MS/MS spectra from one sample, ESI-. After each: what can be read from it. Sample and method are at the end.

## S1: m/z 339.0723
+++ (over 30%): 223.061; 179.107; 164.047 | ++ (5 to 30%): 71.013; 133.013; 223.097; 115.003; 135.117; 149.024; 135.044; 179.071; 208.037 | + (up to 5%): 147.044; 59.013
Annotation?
[M-H]- of C15H16O9. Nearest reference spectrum Sinapoyl malate, Oc1c(OC)cc(C=CC(=O)OC(CC(=O)O)C(=O)O)cc1OC; the fit is partial, so an isomer is as likely. RT = 6.6 min Collision energy 30.
Assigned peaks: 223.061 = C11H11O5-; 179.071 = C10H11O3-; 149.024 = C8H5O3-; 147.044 = C9H7O2-; 133.013 = C4H5O5-; 115.003 = C4H3O4-; 71.013 = C3H3O2-

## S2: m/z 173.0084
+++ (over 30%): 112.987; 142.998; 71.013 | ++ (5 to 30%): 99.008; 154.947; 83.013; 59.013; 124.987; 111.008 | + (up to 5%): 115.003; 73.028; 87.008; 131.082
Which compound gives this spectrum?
Putatively Dehydroascorbic acid (C6H6O6, [M-H]-): O=C1OC(C(O)CO)C(=O)C1=O. Class: Organoheterocyclic compounds > Lactones. RT = 6.6 min Collision energy 30.
Assigned peaks: 142.998 = C5H3O5- (CH2O lost); 115.003 = C4H3O4- (C2H2O2 lost); 112.987 = C4HO4- (piece *C1OC(=O)C(=O)C1=O); 111.008 = C5H3O3- (CH2O3 lost); 99.008 = C4H3O3- (C2H2O3 lost); 87.008 = C3H3O3- (C3H2O3 lost); 83.013 = C4H3O2- (C2H2O4 lost); 73.028 = C3H5O2- (C3O4 lost); 71.013 = C3H3O2-; 59.013 = C2H3O2- acetate or sugar cross-ring ion

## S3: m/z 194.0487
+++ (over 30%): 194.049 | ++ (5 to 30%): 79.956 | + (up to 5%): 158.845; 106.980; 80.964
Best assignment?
C6H13NO4S, seen as [M-H]-; assigned to MES, O=S(=O)(O)CCN1CCOCC1. Confidence 0.90. RT = 6.6 min Collision energy 30.
Candidates for C6H13NO4S [M-H]-, with the chance of each: MES, O=S(=O)(O)CCN1CCOCC1: 0.90; something else: 0.10
Assigned peaks: 194.049 = C6H12NO4S- (precursor); 106.980 = C2H3O3S- (C4H9NO lost); 80.964 = HO3S-

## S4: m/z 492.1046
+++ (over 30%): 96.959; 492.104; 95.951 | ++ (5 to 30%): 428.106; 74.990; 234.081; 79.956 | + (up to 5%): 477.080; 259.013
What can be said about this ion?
(Methylsulfinyl)octyl glucosinolate, C16H31NO10S3, [M-H]-, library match (level 2). SMILES O(N=C(CCCCCCCCS(C)=O)SC1OC(CO)C(O)C(O)C1O)S(=O)(=O)O. Compound class: Organic oxygen compounds > Organooxygen compounds. RT = 6.6 min Collision energy 30.
Assigned peaks: 492.104 = C16H30NO10S3- (precursor); 428.106 = C15H26NO9S2- (piece *CCCCCCCCC(=NOS(=O)(=O)O)SC1OC(CO)C(O)C(O)C1O); 234.081 = C9H16NO4S-; 96.959 = HO4S- hydrogen sulfate; 74.990 = C2H3OS-

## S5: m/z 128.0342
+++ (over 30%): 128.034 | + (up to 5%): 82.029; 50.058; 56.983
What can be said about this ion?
Ion formula C5H6NO3-; adduct and structure open. Confidence 0.92. RT = 6.6 min Collision energy 30.
Assigned peaks: 128.034 = C5H6NO3- (precursor); 82.029 = C4H4NO- (CH2O2 lost)

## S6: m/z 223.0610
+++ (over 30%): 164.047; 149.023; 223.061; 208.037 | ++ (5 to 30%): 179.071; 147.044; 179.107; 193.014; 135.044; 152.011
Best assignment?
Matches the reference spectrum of Sinapic acid. Formula C11H12O5, ion [M-H]-, structure COc1cc(C=CC(=O)O)cc(OC)c1O. Possibly an in-source product of S1. RT = 6.6 min Collision energy 30.
Assigned peaks: 223.061 = C11H11O5- (precursor); 193.014 = C9H5O5- (C2H6 lost); 179.071 = C10H11O3- (CO2 lost); 149.023 = C8H5O3- (C3H6O2 lost); 135.044 = C8H7O2- (C3H4O3 lost)

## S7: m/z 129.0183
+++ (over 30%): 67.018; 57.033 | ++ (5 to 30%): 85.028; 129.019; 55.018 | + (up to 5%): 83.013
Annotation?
Ion formula C5H5O4-; adduct and structure open. Confidence 1.00. RT = 6.6 min Collision energy 30.
Assigned peaks: 129.019 = C5H5O4- (precursor); 85.028 = C4H5O2- (CO2 lost); 67.018 = C4H3O- (CH2O3 lost); 57.033 = C3H5O- (C2O3 lost); 55.018 = C3H3O- (C2H2O3 lost)

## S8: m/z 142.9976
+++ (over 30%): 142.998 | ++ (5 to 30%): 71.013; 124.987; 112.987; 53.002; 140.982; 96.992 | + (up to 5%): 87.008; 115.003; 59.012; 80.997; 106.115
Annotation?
Ion formula C5H3O5-; adduct and structure open. Confidence 1.00. RT = 6.7 min Collision energy 30.
Assigned peaks: 142.998 = C5H3O5- (precursor); 115.003 = C4H3O4- (CO lost); 112.987 = C4HO4- (CH2O lost); 96.992 = C4HO3- (CH2O2 lost); 87.008 = C3H3O3- (C2O2 lost); 80.997 = C4HO2- (CH2O3 lost); 71.013 = C3H3O2- (C2O3 lost); 59.012 = C2H3O2- (C3O3 lost); 53.002 = C3HO- (C2H2O4 lost)

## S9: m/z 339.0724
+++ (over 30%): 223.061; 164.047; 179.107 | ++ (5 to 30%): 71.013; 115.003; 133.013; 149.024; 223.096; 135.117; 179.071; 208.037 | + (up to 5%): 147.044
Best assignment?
Tentative: Sinapoyl malate (C15H16O9, [M-H]-), COc1cc(C=CC(=O)OC(CC(=O)O)C(=O)O)cc(OC)c1O, or a close isomer. Class: Cinnamic acids and derivatives. RT = 6.7 min Collision energy 30.
Assigned peaks: 223.061 = C11H11O5-; 179.071 = C10H11O3-; 149.024 = C8H5O3-; 147.044 = C9H7O2-; 133.013 = C4H5O5-; 115.003 = C4H3O4-; 71.013 = C3H3O2-

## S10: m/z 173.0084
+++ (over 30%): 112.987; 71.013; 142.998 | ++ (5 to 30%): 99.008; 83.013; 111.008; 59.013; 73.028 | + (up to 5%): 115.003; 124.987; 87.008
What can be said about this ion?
Level 2: Dehydroascorbic acid | C6H6O6 | [M-H]- | O=C1OC(C(O)CO)C(=O)C1=O. Belongs to Organoheterocyclic compounds > Lactones. RT = 6.7 min Collision energy 30.
Assigned peaks: 142.998 = C5H3O5- (CH2O lost); 115.003 = C4H3O4- (C2H2O2 lost); 112.987 = C4HO4- (piece *C1OC(=O)C(=O)C1=O); 111.008 = C5H3O3- (CH2O3 lost); 99.008 = C4H3O3- (C2H2O3 lost); 87.008 = C3H3O3- (C3H2O3 lost); 83.013 = C4H3O2- (C2H2O4 lost); 73.028 = C3H5O2- (C3O4 lost); 71.013 = C3H3O2-; 59.013 = C2H3O2- acetate or sugar cross-ring ion

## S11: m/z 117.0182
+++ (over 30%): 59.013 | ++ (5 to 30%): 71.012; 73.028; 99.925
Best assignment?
Ion formula C4H5O4-; adduct and structure open. Confidence 0.91. RT = 6.7 min Collision energy 30.
Assigned peaks: 73.028 = C3H5O2- (CO2 lost); 71.012 = C3H3O2- (CH2O2 lost); 59.013 = C2H3O2- (C2H2O2 lost)

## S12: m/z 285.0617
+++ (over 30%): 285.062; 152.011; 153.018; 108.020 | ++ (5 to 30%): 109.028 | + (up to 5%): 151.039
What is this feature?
Ion formula C12H13O8-; adduct and structure open. Likely class: Organooxygen compounds. Confidence 1.00. RT = 6.7 min Collision energy 30.
Assigned peaks: 285.062 = C12H13O8- (precursor); 153.018 = C7H5O4-; 109.028 = C6H5O2-

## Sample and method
Source: Arabidopsis thaliana
Instrument: Thermo Q Exactive HF hybrid Orbitrap
Method: HILIC amide, negative mode
Material: plant tissue
Data set: Arabidopsis Nit1 knockout metabolomics
